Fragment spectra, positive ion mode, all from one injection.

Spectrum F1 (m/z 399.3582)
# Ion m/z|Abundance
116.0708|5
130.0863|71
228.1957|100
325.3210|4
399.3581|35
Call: Ion C23H47N2O3+, likely [M+H]+ of C23H46N2O3; structure open. (p = 0.96). RT 9.9 min.
Peak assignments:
399.3581 = precursor
228.1957 = C13H26NO2+
130.0863 = C6H12NO2+
116.0708 = C5H10NO2+

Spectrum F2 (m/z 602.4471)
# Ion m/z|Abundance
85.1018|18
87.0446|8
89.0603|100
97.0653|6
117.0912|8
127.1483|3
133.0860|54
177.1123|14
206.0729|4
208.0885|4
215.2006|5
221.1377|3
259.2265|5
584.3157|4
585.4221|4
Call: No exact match. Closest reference: Polidocanol, CCCCCCCCCCCCOCCOCCOCCOCCOCCOCCOCCOCCOCCO ([M+NH4]+ 600.4681), shifted by +1.9793 (+O -CH2). That gives C29H60O11 ([M+NH4]+). The scaffold is a hypothesis. RT 10.0 min.
Peak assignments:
585.4221 = C29H61O11+ (loss of NH3)
259.2265 = C15H31O3+
215.2006 = C13H27O2+
177.1123 = C8H17O4+
133.0860 = C6H13O3+
127.1483 = C9H19+
117.0912 = C6H13O2+
89.0603 = C4H9O2+
87.0446 = C4H7O2+
85.1018 = C6H13+

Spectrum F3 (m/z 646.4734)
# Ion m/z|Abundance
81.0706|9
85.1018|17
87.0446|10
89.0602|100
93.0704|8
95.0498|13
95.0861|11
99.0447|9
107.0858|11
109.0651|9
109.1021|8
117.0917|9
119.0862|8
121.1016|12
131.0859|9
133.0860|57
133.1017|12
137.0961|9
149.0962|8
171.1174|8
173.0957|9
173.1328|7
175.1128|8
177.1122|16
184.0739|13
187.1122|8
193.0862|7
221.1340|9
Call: Ion C31H68NO12+, likely [M+NH4]+ of C31H64O12; structure open. (p = 0.92). RT 10.0 min.
Possible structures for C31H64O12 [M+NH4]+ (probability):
CCCCCCCCCOCCOCCOCCOCCOCCOCCOCCOCCOCCOCCOCCO (27%)
not listed (73%)
Peak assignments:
193.0862 = C11H13O3+
187.1122 = C13H15O+
184.0739 = C9H12O4+•
177.1122 = C8H17O4+
175.1128 = C12H15O+
173.1328 = C13H17+
171.1174 = C13H15+
149.0962 = C10H13O+
137.0961 = C9H13O+
133.1017 = C10H13+
133.0860 = C6H13O3+
131.0859 = C10H11+
121.1016 = C9H13+
119.0862 = C9H11+
117.0917 = C6H13O2+
109.1021 = C8H13+
109.0651 = C7H9O+
107.0858 = C8H11+
99.0447 = C5H7O2+
95.0861 = C7H11+
95.0498 = C6H7O+
93.0704 = C7H9+
89.0602 = C4H9O2+
87.0446 = C4H7O2+
85.1018 = C6H13+
81.0706 = C6H9+

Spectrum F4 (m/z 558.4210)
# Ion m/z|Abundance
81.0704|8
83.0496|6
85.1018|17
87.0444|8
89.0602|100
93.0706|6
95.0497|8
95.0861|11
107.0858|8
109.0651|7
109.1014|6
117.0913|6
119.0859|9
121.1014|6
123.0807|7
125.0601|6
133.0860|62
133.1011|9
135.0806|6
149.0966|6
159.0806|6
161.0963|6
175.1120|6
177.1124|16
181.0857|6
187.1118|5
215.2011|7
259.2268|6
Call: Ion C27H60NO10+, likely [M+NH4]+ of C27H56O10; structure open. (p = 0.96). RT 10.0 min.
Possible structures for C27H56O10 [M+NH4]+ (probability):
CCCCCCCCCOCCOCCOCCOCCOCCOCCOCCOCCOCCO (19%)
not listed (81%)
Peak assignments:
259.2268 = C15H31O3+
215.2011 = C13H27O2+
187.1118 = C13H15O+
181.0857 = C10H13O3+
177.1124 = C8H17O4+
175.1120 = C12H15O+
161.0963 = C11H13O+
159.0806 = C11H11O+
149.0966 = C10H13O+
135.0806 = C9H11O+
133.1011 = C10H13+
133.0860 = C6H13O3+
125.0601 = C7H9O2+
123.0807 = C8H11O+
121.1014 = C9H13+
119.0859 = C9H11+
117.0913 = C6H13O2+
109.1014 = C8H13+
109.0651 = C7H9O+
107.0858 = C8H11+
95.0861 = C7H11+
95.0497 = C6H7O+
93.0706 = C7H9+
89.0602 = C4H9O2+
87.0444 = C4H7O2+
85.1018 = C6H13+
83.0496 = C5H7O+
81.0704 = C6H9+

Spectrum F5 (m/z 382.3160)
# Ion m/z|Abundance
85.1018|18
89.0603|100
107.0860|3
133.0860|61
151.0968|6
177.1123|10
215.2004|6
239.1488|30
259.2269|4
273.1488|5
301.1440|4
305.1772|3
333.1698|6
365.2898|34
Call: Ion C19H44NO6+, likely [M+NH4]+ of C19H40O6; structure open. (p = 0.97). RT 10.0 min.
Possible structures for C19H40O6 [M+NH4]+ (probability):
3,6,9,12,15-Pentaoxatetracosan-1-ol, CCCCCCCCCOCCOCCOCCOCCOCCO (30%)
CC(C)CCCCCCOCCOCCOCCOCCOCCO (5%)
CCCCCC(C)CCOCCOCCOCCOCCOCCO (3%)
not listed (62%)
Peak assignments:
365.2898 = C19H41O6+ (loss of NH3)
239.1488 = C10H23O6+
177.1123 = C8H17O4+
151.0968 = C6H15O4+
133.0860 = C6H13O3+
89.0603 = C4H9O2+
85.1018 = C6H13+

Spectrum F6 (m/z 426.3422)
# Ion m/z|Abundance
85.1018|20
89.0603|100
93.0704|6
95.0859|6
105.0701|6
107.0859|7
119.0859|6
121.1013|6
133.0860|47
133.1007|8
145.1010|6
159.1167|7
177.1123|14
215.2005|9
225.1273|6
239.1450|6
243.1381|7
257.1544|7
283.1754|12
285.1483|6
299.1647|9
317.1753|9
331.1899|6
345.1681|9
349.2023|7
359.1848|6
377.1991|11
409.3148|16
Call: Ion C21H48NO7+, likely [M+NH4]+ of C21H44O7; structure open. Class: Organooxygen compounds. (p = 0.98). RT 10.0 min.
Possible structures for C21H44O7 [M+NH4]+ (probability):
CCCCCCCCCOCCOCCOCCOCCOCCOCCO (27%)
not listed (73%)
Peak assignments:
283.1754 = C12H27O7+
215.2005 = C13H27O2+
177.1123 = C8H17O4+
159.1167 = C12H15+
145.1010 = C11H13+
133.1007 = C10H13+
133.0860 = C6H13O3+
121.1013 = C9H13+
119.0859 = C9H11+
107.0859 = C8H11+
105.0701 = C8H9+
95.0859 = C7H11+
93.0704 = C7H9+
89.0603 = C4H9O2+
85.1018 = C6H13+

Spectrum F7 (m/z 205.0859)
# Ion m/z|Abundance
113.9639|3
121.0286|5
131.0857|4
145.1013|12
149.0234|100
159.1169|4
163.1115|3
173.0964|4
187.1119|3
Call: Ion formula C12H13O3+; adduct and structure open. (p = 1.00). RT 10.1 min.
Peak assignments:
149.0234 = C8H5O3+ (loss of C4H8)
131.0857 = C10H11+ (loss of C2H2O3)
121.0286 = C7H5O2+ (loss of C5H8O)

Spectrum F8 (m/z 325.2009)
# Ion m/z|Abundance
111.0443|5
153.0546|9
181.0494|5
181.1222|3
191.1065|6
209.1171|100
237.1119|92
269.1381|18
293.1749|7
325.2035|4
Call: Best ion formula, uncertain: C18H29O5+. (p = 0.84). RT 10.1 min.
Peak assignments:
325.2035 = precursor
293.1749 = C17H25O4+ (loss of CH4O)
269.1381 = C14H21O5+ (loss of C4H8)
237.1119 = C13H17O4+ (loss of C5H12O)
209.1171 = C12H17O3+
191.1065 = C12H15O2+
181.0494 = C9H9O4+
153.0546 = C8H9O3+
111.0443 = C6H7O2+

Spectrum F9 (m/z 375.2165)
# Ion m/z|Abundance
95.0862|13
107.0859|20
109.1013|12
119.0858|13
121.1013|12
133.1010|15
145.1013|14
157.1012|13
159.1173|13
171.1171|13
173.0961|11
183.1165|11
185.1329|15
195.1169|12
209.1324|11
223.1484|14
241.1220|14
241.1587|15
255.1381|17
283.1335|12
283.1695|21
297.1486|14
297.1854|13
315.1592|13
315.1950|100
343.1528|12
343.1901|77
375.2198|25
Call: Ion formula C22H31O5+; adduct and structure open. (p = 1.00). RT 10.2 min.
Peak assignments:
375.2198 = precursor
343.1901 = C21H27O4+ (loss of CH4O)
315.1950 = C20H27O3+ (loss of C2H4O2)
315.1592 = C19H23O4+ (loss of C3H8O)
297.1854 = C20H25O2+ (loss of C2H6O3)
297.1486 = C19H21O3+ (loss of C3H10O2)
283.1695 = C19H23O2+ (loss of C3H8O3)
255.1381 = C17H19O2+
241.1587 = C17H21O+
241.1220 = C16H17O2+
223.1484 = C17H19+
209.1324 = C16H17+
195.1169 = C15H15+
185.1329 = C14H17+
183.1165 = C14H15+
171.1171 = C13H15+
159.1173 = C12H15+
157.1012 = C12H13+
145.1013 = C11H13+
133.1010 = C10H13+
121.1013 = C9H13+
119.0858 = C9H11+
109.1013 = C8H13+
107.0859 = C8H11+
95.0862 = C7H11+

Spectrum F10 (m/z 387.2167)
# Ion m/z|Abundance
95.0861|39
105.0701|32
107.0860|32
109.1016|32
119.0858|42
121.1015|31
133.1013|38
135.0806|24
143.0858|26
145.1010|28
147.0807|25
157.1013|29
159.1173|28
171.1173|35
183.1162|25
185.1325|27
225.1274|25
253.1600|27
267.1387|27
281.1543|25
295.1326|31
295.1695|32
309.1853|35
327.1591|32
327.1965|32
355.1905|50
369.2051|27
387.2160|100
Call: Ion formula C23H31O5+; adduct and structure open. (p = 1.00). RT 10.2 min.
Peak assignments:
387.2160 = precursor
355.1905 = C22H27O4+ (loss of CH4O)
327.1965 = C21H27O3+ (loss of C2H4O2)
327.1591 = C20H23O4+ (loss of C3H8O)
309.1853 = C21H25O2+ (loss of C2H6O3)
295.1695 = C20H23O2+ (loss of C3H8O3)
281.1543 = C19H21O2+
267.1387 = C18H19O2+
253.1600 = C18H21O+
225.1274 = C16H17O+
185.1325 = C14H17+
171.1173 = C13H15+
159.1173 = C12H15+
157.1013 = C12H13+
147.0807 = C10H11O+
145.1010 = C11H13+
143.0858 = C11H11+
135.0806 = C9H11O+
133.1013 = C10H13+
121.1015 = C9H13+
119.0858 = C9H11+
109.1016 = C8H13+
107.0860 = C8H11+
105.0701 = C8H9+
95.0861 = C7H11+

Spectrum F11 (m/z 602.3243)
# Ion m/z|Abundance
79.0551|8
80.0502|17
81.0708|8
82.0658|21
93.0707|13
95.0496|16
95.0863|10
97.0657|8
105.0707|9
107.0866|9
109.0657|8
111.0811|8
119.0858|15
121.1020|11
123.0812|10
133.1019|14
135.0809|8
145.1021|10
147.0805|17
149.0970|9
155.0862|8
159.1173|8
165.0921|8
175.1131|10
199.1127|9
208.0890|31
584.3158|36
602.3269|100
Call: Formula only (level 4): C33H40FN7O3, [M+H]+. RT 10.2 min.
Peak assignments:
602.3269 = precursor
584.3158 = C33H39FN7O2+ (loss of H2O)
208.0890 = C10H11FN3O+
175.1131 = C9H16FO2+
147.0805 = C10H11O+
119.0858 = C9H11+
111.0811 = C7H11O+
97.0657 = C6H9O+
95.0863 = C7H11+
82.0658 = C5H8N+
81.0708 = C6H9+

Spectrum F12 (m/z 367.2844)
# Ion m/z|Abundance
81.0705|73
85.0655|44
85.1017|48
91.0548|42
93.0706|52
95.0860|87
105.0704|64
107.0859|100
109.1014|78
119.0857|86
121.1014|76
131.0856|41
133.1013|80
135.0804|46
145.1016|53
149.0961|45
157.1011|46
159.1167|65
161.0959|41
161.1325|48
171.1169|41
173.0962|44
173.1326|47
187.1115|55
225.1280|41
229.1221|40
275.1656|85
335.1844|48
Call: Ion C22H39O4+, likely [M+H]+ of C22H38O4; structure open. (p = 0.95). RT 10.2 min.
Peak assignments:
187.1115 = C13H15O+
173.1326 = C13H17+
171.1169 = C13H15+
161.1325 = C12H17+
161.0959 = C11H13O+
159.1167 = C12H15+
157.1011 = C12H13+
149.0961 = C10H13O+
145.1016 = C11H13+
135.0804 = C9H11O+
133.1013 = C10H13+
131.0856 = C10H11+
121.1014 = C9H13+
119.0857 = C9H11+
109.1014 = C8H13+
107.0859 = C8H11+
105.0704 = C8H9+
95.0860 = C7H11+
93.0706 = C7H9+
91.0548 = C7H7+
85.1017 = C6H13+
85.0655 = C5H9O+
81.0705 = C6H9+

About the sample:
Source given for the study: environmental samples
MS platform: Q Exactive
Preparation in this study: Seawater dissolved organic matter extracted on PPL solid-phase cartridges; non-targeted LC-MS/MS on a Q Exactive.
Extract: PPL solid-phase extraction
Material: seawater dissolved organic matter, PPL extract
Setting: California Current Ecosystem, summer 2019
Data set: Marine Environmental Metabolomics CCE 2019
